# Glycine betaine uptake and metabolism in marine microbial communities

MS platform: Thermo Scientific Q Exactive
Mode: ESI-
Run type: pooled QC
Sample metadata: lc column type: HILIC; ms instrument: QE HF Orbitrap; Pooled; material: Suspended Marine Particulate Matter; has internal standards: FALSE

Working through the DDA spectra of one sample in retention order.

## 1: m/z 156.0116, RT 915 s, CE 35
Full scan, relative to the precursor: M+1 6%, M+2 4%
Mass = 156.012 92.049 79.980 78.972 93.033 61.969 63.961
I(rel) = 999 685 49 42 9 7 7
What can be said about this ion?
C6H6NO2S- fits the precursor and fragments; [M-H]- of C6H7NO2S. Structure not assigned.
Annotated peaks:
156.012 precursor
92.049 C6H6N- (loss of O2S)

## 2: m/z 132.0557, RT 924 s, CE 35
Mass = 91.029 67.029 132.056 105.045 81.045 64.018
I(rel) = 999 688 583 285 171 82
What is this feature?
C7H6N3-; most likely C7H7N3 as [M-H]-. No structure assigned. (p = 0.98).
Annotated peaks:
132.056 precursor
105.045 C6H5N2- (loss of HCN)
91.029 C5H3N2- (loss of C2H3N)
67.029 C3H3N2- (loss of C4H3N)
64.018 C4H2N- (loss of C3H4N2)
Possible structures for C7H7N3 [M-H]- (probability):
imidazo[1,2-a]pyridin-5-amine, Nc1cccc2nccn12 (0.09)
1-(1H-pyrrol-2-yl)imidazole, c1c[nH]c(-n2ccnc2)c1 (0.08)
1-(1H-pyrrol-3-yl)imidazole, c1cn(-c2cc[nH]c2)cn1 (0.03)
other (0.80)

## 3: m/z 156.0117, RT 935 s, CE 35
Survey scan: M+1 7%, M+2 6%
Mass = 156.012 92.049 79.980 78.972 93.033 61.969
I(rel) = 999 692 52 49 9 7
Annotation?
Formula only (level 4): C6H7NO2S, [M-H]-.
Annotated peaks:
156.012 precursor
92.049 C6H6N- (loss of O2S)

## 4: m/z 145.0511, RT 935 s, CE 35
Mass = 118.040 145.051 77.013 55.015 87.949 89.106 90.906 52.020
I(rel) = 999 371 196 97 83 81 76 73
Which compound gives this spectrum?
C7H5N4-; most likely C7H6N4 as [M-H]-. No structure assigned. (p = 0.95).
Annotated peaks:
145.051 precursor
118.040 C6H4N3- (loss of HCN)
77.013 C4HN2- (loss of C3H4N2)
52.020 C3H2N- (loss of C4H3N3)

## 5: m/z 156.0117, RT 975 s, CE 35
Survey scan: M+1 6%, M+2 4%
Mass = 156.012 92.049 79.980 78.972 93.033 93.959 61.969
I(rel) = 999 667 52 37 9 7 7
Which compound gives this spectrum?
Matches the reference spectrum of Benzenesulfonamide. Formula C6H7NO2S, ion [M-H]-, structure O=S(=N)(O)c1ccccc1.
Annotated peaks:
156.012 precursor
93.033 C6H5O- (loss of HNOS)
92.049 C6H6N- (loss of O2S)

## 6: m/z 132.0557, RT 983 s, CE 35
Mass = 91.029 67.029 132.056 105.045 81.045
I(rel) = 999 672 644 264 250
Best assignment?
C7H6N3-; most likely C7H7N3 as [M-H]-. No structure assigned. (p = 0.98).
Annotated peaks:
132.056 precursor
105.045 C6H5N2- (loss of HCN)
91.029 C5H3N2- (loss of C2H3N)
67.029 C3H3N2- (loss of C4H3N)
Possible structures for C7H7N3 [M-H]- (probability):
imidazo[1,2-a]pyridin-5-amine, Nc1cccc2nccn12 (0.09)
1-(1H-pyrrol-2-yl)imidazole, c1c[nH]c(-n2ccnc2)c1 (0.08)
1-(1H-pyrrol-3-yl)imidazole, c1cn(-c2cc[nH]c2)cn1 (0.03)
other (0.80)

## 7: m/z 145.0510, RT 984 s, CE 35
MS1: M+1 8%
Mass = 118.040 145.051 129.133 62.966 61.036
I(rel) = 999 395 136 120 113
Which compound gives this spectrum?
C7H5N4-; most likely C7H6N4 as [M-H]-. No structure assigned. (p = 0.92).
Annotated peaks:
145.051 precursor
118.040 C6H4N3- (loss of HCN)

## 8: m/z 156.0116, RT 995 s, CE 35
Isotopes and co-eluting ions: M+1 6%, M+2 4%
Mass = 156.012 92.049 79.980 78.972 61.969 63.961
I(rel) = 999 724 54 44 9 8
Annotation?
Best formula C6H7NO2S as [M-H]-; not identified further.
Annotated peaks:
156.012 precursor
92.049 C6H6N- (loss of O2S)

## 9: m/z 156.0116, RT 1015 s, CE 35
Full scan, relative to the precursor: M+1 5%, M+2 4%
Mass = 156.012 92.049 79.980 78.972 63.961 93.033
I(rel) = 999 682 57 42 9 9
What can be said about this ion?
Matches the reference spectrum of Benzenesulfonamide. Formula C6H7NO2S, ion [M-H]-, structure N=S(=O)(O)c1ccccc1.
Annotated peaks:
156.012 precursor
93.033 C6H5O- (loss of HNOS)
92.049 C6H6N- (loss of O2S)

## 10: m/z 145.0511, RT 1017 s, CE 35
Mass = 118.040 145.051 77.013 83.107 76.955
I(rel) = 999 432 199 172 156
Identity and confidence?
C7H5N4-; most likely C7H6N4 as [M-H]-. No structure assigned. (p = 0.92).
Annotated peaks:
145.051 precursor
118.040 C6H4N3- (loss of HCN)
77.013 C4HN2- (loss of C3H4N2)

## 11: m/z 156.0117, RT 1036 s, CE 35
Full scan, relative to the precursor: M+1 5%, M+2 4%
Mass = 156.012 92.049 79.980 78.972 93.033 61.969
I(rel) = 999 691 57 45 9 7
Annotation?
C6H6NO2S- fits the precursor and fragments; [M-H]- of C6H7NO2S. Structure not assigned.
Annotated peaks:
156.012 precursor
92.049 C6H6N- (loss of O2S)

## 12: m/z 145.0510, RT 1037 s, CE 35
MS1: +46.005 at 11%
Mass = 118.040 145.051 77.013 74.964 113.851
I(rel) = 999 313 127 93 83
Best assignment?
C7H5N4-; most likely C7H6N4 as [M-H]-. No structure assigned. (p = 0.90).
Annotated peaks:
145.051 precursor
118.040 C6H4N3- (loss of HCN)
77.013 C4HN2- (loss of C3H4N2)
